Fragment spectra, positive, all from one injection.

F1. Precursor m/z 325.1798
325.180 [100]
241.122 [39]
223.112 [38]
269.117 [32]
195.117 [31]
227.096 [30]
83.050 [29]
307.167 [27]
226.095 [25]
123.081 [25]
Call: The ion is C21H25O3+. Estimated probability 0.99. It comes off at 9.4 min.
Peak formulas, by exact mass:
83.050: C5H7O+
195.117: C15H15+
223.112: C16H15O+
241.122: C16H17O2+ (C5H8O lost)
269.117: C17H17O3+ (C4H8 lost)
325.180: C21H25O3+ precursor

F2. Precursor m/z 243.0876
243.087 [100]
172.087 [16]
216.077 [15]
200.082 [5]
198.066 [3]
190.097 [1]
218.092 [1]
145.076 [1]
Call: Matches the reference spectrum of lumichrome. Formula C12H10N4O2, ion [M+H]+, structure Cc1cc2nc3[nH]c(=O)[nH]c(=O)c3nc2cc1C. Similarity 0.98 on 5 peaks. It comes off at 9.4 min.
Peak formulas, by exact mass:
172.087: C10H10N3+ (C2HNO2 lost)
198.066: C11H8N3O+ (CH3NO lost)
200.082: C11H10N3O+ (HNCO lost)
216.077: C11H10N3O2+ (HCN lost)
243.087: C12H11N4O2+ precursor

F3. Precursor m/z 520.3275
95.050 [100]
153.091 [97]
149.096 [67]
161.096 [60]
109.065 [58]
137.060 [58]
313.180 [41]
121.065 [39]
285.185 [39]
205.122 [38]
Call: C29H46NO7+; most likely C29H42O7 as [M+NH4]+. No structure assigned. Estimated probability 0.93. It comes off at 9.4 min.
Peak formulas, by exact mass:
95.050: C6H7O+
109.065: C7H9O+
121.065: C8H9O+
137.060: C8H9O2+
153.091: C9H13O2+
161.096: C11H13O+
205.122: C13H17O2+
285.185: C19H25O2+
313.180: C20H25O3+
Chance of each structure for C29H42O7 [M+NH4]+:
9% 3beta-Methoxy-2,3-dihydrowithaferin A, COC1CC(=O)C2(C)C3CCC4(C)C(C(C)C5CC(C)=C(CO)C(=O)O5)CCC4C3CC3OC32C1O
6% Spirofungin A, CC(C=CC(O)C(C)C=CC(=O)O)=CCC1OC2(CCC(C)C(C=CC(C)=CC(=O)O)O2)CCC1C
85% something else

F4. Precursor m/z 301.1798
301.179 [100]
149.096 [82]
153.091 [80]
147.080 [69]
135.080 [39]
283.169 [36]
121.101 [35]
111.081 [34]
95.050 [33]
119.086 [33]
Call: The ion is C19H25O3+. Estimated probability 1.00. It comes off at 9.4 min.
Peak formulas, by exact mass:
95.050: C6H7O+
111.081: C7H11O+
119.086: C9H11+
147.080: C10H11O+
153.091: C9H13O2+
283.169: C19H23O2+ (H2O lost)
301.179: C19H25O3+ precursor

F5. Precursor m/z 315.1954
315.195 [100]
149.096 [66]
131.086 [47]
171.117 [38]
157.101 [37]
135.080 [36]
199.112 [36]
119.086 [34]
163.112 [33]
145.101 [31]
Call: The ion is C20H27O3+. Estimated probability 1.00. It comes off at 9.4 min.
Peak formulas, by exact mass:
119.086: C9H11+
131.086: C10H11+
157.101: C12H13+
163.112: C11H15O+
171.117: C13H15+
199.112: C14H15O+
315.195: C20H27O3+ precursor

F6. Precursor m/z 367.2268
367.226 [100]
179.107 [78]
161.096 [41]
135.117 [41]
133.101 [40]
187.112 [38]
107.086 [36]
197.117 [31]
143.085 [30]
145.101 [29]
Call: The ion is C24H31O3+. Estimated probability 1.00. It comes off at 9.4 min.
Peak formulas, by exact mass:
107.086: C8H11+
135.117: C10H15+
143.085: C11H11+
161.096: C11H13O+
179.107: C11H15O2+
187.112: C13H15O+
197.117: C11H17O3+
367.226: C24H31O3+ precursor

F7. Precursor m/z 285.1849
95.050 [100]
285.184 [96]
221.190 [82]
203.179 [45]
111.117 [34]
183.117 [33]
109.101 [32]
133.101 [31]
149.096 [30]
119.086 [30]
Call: The ion is C19H25O2+. Estimated probability 1.00. It comes off at 9.4 min.
Peak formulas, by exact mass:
95.050: C6H7O+
109.101: C8H13+
111.117: C8H15+
119.086: C9H11+
183.117: C14H15+
203.179: C15H23+ (C4H2O2 lost)
285.184: C19H25O2+ precursor

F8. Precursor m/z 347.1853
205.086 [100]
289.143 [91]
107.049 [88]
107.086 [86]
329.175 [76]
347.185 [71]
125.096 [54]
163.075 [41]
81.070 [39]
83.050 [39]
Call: The ion is C20H27O5+. Estimated probability 1.00. It comes off at 9.4 min.
Peak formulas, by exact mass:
81.070: C6H9+
83.050: C5H7O+
107.049: C7H7O+
107.086: C8H11+
125.096: C8H13O+
163.075: C10H11O2+
205.086: C12H13O3+
289.143: C17H21O4+ (C3H6O lost)
329.175: C20H25O4+ (H2O lost)
347.185: C20H27O5+ precursor

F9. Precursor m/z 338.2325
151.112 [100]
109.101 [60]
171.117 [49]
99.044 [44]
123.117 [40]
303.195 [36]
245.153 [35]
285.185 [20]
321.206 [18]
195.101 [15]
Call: The ion is C19H32NO4+. Estimated probability 1.00. It comes off at 9.4 min.
Peak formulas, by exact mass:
99.044: C5H7O2+
109.101: C8H13+
123.117: C9H15+
151.112: C10H15O+
171.117: C13H15+
195.101: C11H15O3+
245.153: C16H21O2+ (C3H11NO2 lost)
285.185: C19H25O2+ (2 H2O + NH3 lost)
303.195: C19H27O3+ (H2O + NH3 lost)
321.206: C19H29O4+ (NH3 lost)

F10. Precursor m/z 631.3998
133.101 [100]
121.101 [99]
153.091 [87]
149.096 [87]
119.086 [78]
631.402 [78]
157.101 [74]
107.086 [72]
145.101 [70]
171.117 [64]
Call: C40H55O6+; most likely C40H54O6 as [M+H]+. No structure assigned. Estimated probability 0.78. It comes off at 9.4 min.
Peak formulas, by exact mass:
107.086: C8H11+
119.086: C9H11+
153.091: C9H13O2+
157.101: C12H13+
171.117: C13H15+
631.402: C40H55O6+ precursor

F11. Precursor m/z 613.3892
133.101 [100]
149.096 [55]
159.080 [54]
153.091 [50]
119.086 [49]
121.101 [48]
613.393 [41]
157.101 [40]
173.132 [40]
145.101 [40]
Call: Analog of Astaxanthin (CC(C=CC=C(C)C=CC1C(C)C(=O)C(=O)CC1(C)C)=CC=CC=C(C)C=CC=C(C)C=CC1C(C)C(=O)C(=O)CC1(C)C); mass difference +15.9949, +O. That gives C40H52O5 ([M+H]+). The formula is firmer than the structure. It comes off at 9.4 min.
Peak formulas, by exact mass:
119.086: C9H11+
153.091: C9H13O2+
157.101: C12H13+
159.080: C11H11O+
173.132: C13H17+
613.393: C40H53O5+ precursor

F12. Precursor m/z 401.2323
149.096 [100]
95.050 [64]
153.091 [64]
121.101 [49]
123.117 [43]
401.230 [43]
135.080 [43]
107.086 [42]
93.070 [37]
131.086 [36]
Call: C24H33O5+; most likely C24H32O5 as [M+H]+. No structure assigned. Estimated probability 0.95. It comes off at 9.4 min.
Peak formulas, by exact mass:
93.070: C7H9+
95.050: C6H7O+
107.086: C8H11+
123.117: C9H15+
131.086: C10H11+
153.091: C9H13O2+
401.230: C24H33O5+ precursor

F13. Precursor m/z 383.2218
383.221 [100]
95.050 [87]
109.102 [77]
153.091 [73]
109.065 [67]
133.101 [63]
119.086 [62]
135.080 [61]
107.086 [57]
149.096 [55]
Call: The ion is C24H31O4+. Estimated probability 1.00. It comes off at 9.4 min.
Peak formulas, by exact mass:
95.050: C6H7O+
107.086: C8H11+
109.065: C7H9O+
109.102: C8H13+
119.086: C9H11+
153.091: C9H13O2+
383.221: C24H31O4+ precursor

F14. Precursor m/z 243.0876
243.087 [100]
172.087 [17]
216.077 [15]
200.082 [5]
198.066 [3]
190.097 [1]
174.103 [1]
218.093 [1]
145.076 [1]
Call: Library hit: lumichrome; C12H10N4O2; [M+H]+; Cc1cc2nc3[nH]c(=O)[nH]c(=O)c3nc2cc1C. Regioisomers cannot be ruled out by MS2. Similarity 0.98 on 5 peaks. It comes off at 9.5 min.
Peak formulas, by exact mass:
172.087: C10H10N3+ (C2HNO2 lost)
198.066: C11H8N3O+ (CH3NO lost)
200.082: C11H10N3O+ (HNCO lost)
216.077: C11H10N3O2+ (HCN lost)
243.087: C12H11N4O2+ precursor

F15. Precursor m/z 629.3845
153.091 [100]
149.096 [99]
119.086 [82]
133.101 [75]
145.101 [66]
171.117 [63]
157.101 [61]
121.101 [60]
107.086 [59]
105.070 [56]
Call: C40H53O6+; most likely C40H52O6 as [M+H]+. No structure assigned. Class: Prenol lipids. Estimated probability 0.93. It comes off at 9.5 min.
Peak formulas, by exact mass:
105.070: C8H9+
107.086: C8H11+
119.086: C9H11+
153.091: C9H13O2+
157.101: C12H13+
171.117: C13H15+

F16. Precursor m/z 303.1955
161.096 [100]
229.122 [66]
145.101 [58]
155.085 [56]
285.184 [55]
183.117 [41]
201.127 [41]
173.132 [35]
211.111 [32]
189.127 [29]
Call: The ion is C19H27O3+. Estimated probability 1.00. It comes off at 9.5 min.
Peak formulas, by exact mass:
155.085: C12H11+
161.096: C11H13O+
173.132: C13H17+
183.117: C14H15+
189.127: C13H17O+
201.127: C14H17O+
229.122: C15H17O2+ (C4H10O lost)
285.184: C19H25O2+ (H2O lost)

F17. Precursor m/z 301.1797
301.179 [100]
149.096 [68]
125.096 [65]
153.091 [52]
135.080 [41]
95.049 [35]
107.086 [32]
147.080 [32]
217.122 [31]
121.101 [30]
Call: The ion is C19H25O3+. Estimated probability 1.00. It comes off at 9.5 min.
Peak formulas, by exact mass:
95.049: C6H7O+
107.086: C8H11+
125.096: C8H13O+
147.080: C10H11O+
153.091: C9H13O2+
217.122: C14H17O2+ (C5H8O lost)
301.179: C19H25O3+ precursor

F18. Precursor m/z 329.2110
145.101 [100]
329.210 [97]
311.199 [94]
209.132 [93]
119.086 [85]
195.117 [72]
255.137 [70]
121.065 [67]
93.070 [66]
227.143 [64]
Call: The ion is C21H29O3+. Estimated probability 1.00. It comes off at 9.5 min.
Peak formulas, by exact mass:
93.070: C7H9+
119.086: C9H11+
121.065: C8H9O+
195.117: C15H15+
209.132: C16H17+
227.143: C16H19O+
255.137: C17H19O2+ (C4H10O lost)
329.210: C21H29O3+ precursor
Chance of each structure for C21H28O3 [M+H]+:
19% CC(C=CC1=C(C)C(C=O)CCC1(C)C)=CC=CC(C)=CC(=O)O
9% CC(C=CC=C(C)C=CC1=C(C)C(C=O)C(O)CC1(C)C)=CC=O
8% CC(C=CC1=C(C)C(=O)C(=CO)CC1(C)C)=CC=CC(C)=CCO
6% 11-Ketoprogesterone, CC(=O)C1CCC2C3CCC4=CC(=O)CCC4(C)C3C(=O)CC12C
3% COC1(C)C=C(C)C(C=CC(C)=CC=CC(C)=CC(=O)O)C(C)=C1
55% something else

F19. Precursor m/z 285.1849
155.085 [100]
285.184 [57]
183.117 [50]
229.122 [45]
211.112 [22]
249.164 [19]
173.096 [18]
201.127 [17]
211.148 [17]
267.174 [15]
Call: The ion is C19H25O2+. Estimated probability 1.00. It comes off at 9.5 min.
Peak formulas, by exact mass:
155.085: C12H11+
173.096: C12H13O+
183.117: C14H15+
201.127: C14H17O+ (C5H8O lost)
211.112: C15H15O+ (C4H10O lost)
211.148: C16H19+ (C3H6O2 lost)
229.122: C15H17O2+ (C4H8 lost)
249.164: C19H21+ (2 H2O lost)
267.174: C19H23O+ (H2O lost)
285.184: C19H25O2+ precursor

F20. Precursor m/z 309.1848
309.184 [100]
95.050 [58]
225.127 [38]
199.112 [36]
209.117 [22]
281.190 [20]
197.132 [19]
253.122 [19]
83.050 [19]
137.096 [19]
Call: The ion is C21H25O2+. Estimated probability 0.99. It comes off at 9.5 min.
Peak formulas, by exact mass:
83.050: C5H7O+
95.050: C6H7O+
137.096: C9H13O+
197.132: C15H17+
199.112: C14H15O+
225.127: C16H17O+ (C5H8O lost)
253.122: C17H17O2+ (C4H8 lost)
281.190: C20H25O+ (CO lost)
309.184: C21H25O2+ precursor

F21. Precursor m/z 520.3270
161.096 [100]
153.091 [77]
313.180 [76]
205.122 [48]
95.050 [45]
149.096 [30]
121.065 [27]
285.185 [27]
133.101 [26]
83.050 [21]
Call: C29H46NO7+; most likely C29H42O7 as [M+NH4]+. No structure assigned. Estimated probability 0.94. It comes off at 9.5 min.
Peak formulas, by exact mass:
83.050: C5H7O+
95.050: C6H7O+
121.065: C8H9O+
153.091: C9H13O2+
161.096: C11H13O+
205.122: C13H17O2+
285.185: C19H25O2+
313.180: C20H25O3+
Chance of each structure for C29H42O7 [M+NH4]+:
10% 3beta-Methoxy-2,3-dihydrowithaferin A, COC1CC(=O)C2(C)C3CCC4(C)C(C(C)C5CC(C)=C(CO)C(=O)O5)CCC4C3CC3OC32C1O
6% Spirofungin A, CC(C=CC(O)C(C)C=CC(=O)O)=CCC1OC2(CCC(C)C(C=CC(C)=CC(=O)O)O2)CCC1C
84% something else

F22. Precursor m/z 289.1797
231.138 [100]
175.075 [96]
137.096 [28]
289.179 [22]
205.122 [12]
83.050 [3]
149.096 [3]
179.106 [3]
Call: The ion is C18H25O3+. Estimated probability 1.00. It comes off at 9.5 min.
Peak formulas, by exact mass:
137.096: C9H13O+
175.075: C11H11O2+
205.122: C13H17O2+ (C5H8O lost)
231.138: C15H19O2+ (C3H6O lost)
289.179: C18H25O3+ precursor

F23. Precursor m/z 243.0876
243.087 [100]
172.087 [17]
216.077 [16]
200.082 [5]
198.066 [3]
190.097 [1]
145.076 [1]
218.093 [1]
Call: Level 2: lumichrome | C12H10N4O2 | [M+H]+ | c1(=O)[nH]c(=O)c2nc3cc(C)c(C)cc3nc2[nH]1. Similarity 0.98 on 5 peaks. It comes off at 9.6 min.
Peak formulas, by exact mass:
172.087: C10H10N3+ (C2HNO2 lost)
198.066: C11H8N3O+ (CH3NO lost)
200.082: C11H10N3O+ (HNCO lost)
216.077: C11H10N3O2+ (HCN lost)
243.087: C12H11N4O2+ precursor

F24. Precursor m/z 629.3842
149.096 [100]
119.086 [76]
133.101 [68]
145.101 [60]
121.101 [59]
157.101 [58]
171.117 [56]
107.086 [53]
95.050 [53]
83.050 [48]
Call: C40H53O6+; most likely C40H52O6 as [M+H]+. No structure assigned. Estimated probability 0.93. It comes off at 9.6 min.
Peak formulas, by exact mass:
83.050: C5H7O+
95.050: C6H7O+
107.086: C8H11+
119.086: C9H11+
157.101: C12H13+
171.117: C13H15+

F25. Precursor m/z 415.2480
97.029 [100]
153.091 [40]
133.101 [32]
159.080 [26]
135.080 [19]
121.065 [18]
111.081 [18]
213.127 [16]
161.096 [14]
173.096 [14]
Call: The ion is C25H35O5+. Estimated probability 0.98. It comes off at 9.6 min.
Peak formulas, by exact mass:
97.029: C5H5O2+
111.081: C7H11O+
121.065: C8H9O+
153.091: C9H13O2+
159.080: C11H11O+
161.096: C11H13O+
173.096: C12H13O+
213.127: C15H17O+

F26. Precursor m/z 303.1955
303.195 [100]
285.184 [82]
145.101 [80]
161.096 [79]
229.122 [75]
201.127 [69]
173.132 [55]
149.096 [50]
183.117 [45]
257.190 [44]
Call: The ion is C19H27O3+. Estimated probability 1.00. It comes off at 9.6 min.
Peak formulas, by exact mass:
161.096: C11H13O+
173.132: C13H17+
183.117: C14H15+
201.127: C14H17O+
229.122: C15H17O2+ (C4H10O lost)
257.190: C18H25O+ (CH2O2 lost)
285.184: C19H25O2+ (H2O lost)
303.195: C19H27O3+ precursor

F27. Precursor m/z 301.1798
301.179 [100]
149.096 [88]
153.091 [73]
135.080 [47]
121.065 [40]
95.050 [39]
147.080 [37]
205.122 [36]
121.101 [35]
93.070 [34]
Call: The ion is C19H25O3+. Estimated probability 1.00. It comes off at 9.6 min.
Peak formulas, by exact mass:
93.070: C7H9+
95.050: C6H7O+
121.065: C8H9O+
147.080: C10H11O+
153.091: C9H13O2+
205.122: C13H17O2+ (C6H8O lost)
301.179: C19H25O3+ precursor

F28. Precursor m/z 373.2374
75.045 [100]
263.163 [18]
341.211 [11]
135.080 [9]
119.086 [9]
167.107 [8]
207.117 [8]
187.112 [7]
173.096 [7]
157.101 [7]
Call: The ion is C23H33O4+. Estimated probability 0.97. It comes off at 9.6 min.
Peak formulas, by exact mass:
75.045: C3H7O2+
119.086: C9H11+
157.101: C12H13+
167.107: C10H15O2+
173.096: C12H13O+
187.112: C13H15O+
341.211: C22H29O3+ (CH4O lost)

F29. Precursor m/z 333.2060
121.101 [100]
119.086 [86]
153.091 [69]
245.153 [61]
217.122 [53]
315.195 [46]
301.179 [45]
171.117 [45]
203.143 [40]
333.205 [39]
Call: The ion is C20H29O4+. Estimated probability 1.00. It comes off at 9.6 min.
Peak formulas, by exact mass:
119.086: C9H11+
153.091: C9H13O2+
171.117: C13H15+
203.143: C14H19O+
217.122: C14H17O2+
245.153: C16H21O2+ (C4H8O2 lost)
301.179: C19H25O3+ (CH4O lost)
333.205: C20H29O4+ precursor

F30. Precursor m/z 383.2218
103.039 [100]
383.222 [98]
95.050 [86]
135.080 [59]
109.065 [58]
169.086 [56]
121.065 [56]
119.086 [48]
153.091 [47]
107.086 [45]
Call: The ion is C24H31O4+. Estimated probability 1.00. It comes off at 9.6 min.
Peak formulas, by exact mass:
95.050: C6H7O+
103.039: C4H7O3+
107.086: C8H11+
109.065: C7H9O+
119.086: C9H11+
121.065: C8H9O+
153.091: C9H13O2+
169.086: C9H13O3+
383.222: C24H31O4+ precursor

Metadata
Study organism: Bacillariophyta
Acquired on: Q Exactive
Preparation in this study: Culture extracts concentrated by PPL solid-phase extraction; analysed on a Q Exactive LC-MS.
Sample: extract: PPL solid-phase extraction
Project: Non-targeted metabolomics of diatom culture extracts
Tags: Diatom, Exometabolome, Environmental Metabolomics
